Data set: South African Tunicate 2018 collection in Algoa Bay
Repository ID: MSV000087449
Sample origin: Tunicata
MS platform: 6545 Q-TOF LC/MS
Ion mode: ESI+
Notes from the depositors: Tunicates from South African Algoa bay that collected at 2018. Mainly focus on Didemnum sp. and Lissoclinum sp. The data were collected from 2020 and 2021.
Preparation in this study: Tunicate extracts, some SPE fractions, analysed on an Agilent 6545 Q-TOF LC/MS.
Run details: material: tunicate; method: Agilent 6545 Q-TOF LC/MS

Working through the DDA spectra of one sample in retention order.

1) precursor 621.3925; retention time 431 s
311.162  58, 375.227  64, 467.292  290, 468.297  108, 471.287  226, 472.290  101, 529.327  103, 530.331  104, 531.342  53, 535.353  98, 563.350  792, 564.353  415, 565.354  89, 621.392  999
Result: Not annotated.

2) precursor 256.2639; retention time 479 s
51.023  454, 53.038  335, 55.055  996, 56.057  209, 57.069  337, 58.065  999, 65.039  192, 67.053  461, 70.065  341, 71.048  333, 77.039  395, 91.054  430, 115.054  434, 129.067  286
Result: Tentative composition C16H34NO+.
Assigned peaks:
51.023 = C4H3+
53.038 = C4H5+
55.055 = C4H7+
57.069 = C4H9+
58.065 = C3H8N+
65.039 = C5H5+
67.053 = C5H7+
70.065 = C4H8N+

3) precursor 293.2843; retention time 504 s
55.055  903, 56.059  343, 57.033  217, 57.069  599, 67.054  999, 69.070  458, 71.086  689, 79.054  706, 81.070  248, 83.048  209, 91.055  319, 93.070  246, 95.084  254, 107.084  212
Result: The ion is C20H37O+.
Assigned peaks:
55.055 = C4H7+
57.033 = C3H5O+
57.069 = C4H9+
67.054 = C5H7+
69.070 = C5H9+
71.086 = C5H11+
79.054 = C6H7+
81.070 = C6H9+
91.055 = C7H7+
93.070 = C7H9+

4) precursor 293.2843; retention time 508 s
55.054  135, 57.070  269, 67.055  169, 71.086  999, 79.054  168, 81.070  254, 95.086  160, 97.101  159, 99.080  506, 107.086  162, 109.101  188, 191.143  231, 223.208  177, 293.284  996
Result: The ion is C20H37O+.
Assigned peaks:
55.054 = C4H7+
57.070 = C4H9+
67.055 = C5H7+
71.086 = C5H11+
79.054 = C6H7+
81.070 = C6H9+
95.086 = C7H11+
97.101 = C7H13+
99.080 = C6H11O+
107.086 = C8H11+
109.101 = C8H13+
293.284 = precursor

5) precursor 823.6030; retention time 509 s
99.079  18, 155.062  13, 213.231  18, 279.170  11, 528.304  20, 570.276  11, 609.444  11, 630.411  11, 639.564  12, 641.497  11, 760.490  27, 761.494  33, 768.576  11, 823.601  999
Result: Unassigned.

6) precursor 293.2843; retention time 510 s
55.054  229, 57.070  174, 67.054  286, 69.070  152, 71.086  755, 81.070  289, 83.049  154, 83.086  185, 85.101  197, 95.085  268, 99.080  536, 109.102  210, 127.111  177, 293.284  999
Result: The ion is C20H37O+.
Assigned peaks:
55.054 = C4H7+
57.070 = C4H9+
67.054 = C5H7+
69.070 = C5H9+
71.086 = C5H11+
81.070 = C6H9+
83.049 = C5H7O+
83.086 = C6H11+
85.101 = C6H13+
95.085 = C7H11+
99.080 = C6H11O+
109.102 = C8H13+
127.111 = C8H15O+
293.284 = precursor

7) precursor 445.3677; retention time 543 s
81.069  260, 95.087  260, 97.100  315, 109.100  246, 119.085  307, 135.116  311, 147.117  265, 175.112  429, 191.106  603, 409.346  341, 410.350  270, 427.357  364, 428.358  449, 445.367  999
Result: The ion is C29H49O3+.
Assigned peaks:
81.069 = C6H9+
97.100 = C7H13+
119.085 = C9H11+
147.117 = C11H15+
175.112 = C12H15O+
191.106 = C12H15O2+
409.346 = C29H45O+
427.357 = C29H47O2+
445.367 = precursor

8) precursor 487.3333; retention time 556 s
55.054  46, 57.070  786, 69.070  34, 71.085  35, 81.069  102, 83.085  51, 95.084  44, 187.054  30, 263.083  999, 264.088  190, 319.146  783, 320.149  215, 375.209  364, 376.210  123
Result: Likely formula C30H47O3P ([M+H]+, ion C30H48O3P+). Likely class: Benzene and substituted derivatives.
Assigned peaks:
55.054 = C4H7+
57.070 = C4H9+
81.069 = C6H9+
83.085 = C6H11+
263.083 = C14H16O3P+
319.146 = C18H24O3P+
375.209 = C22H32O3P+
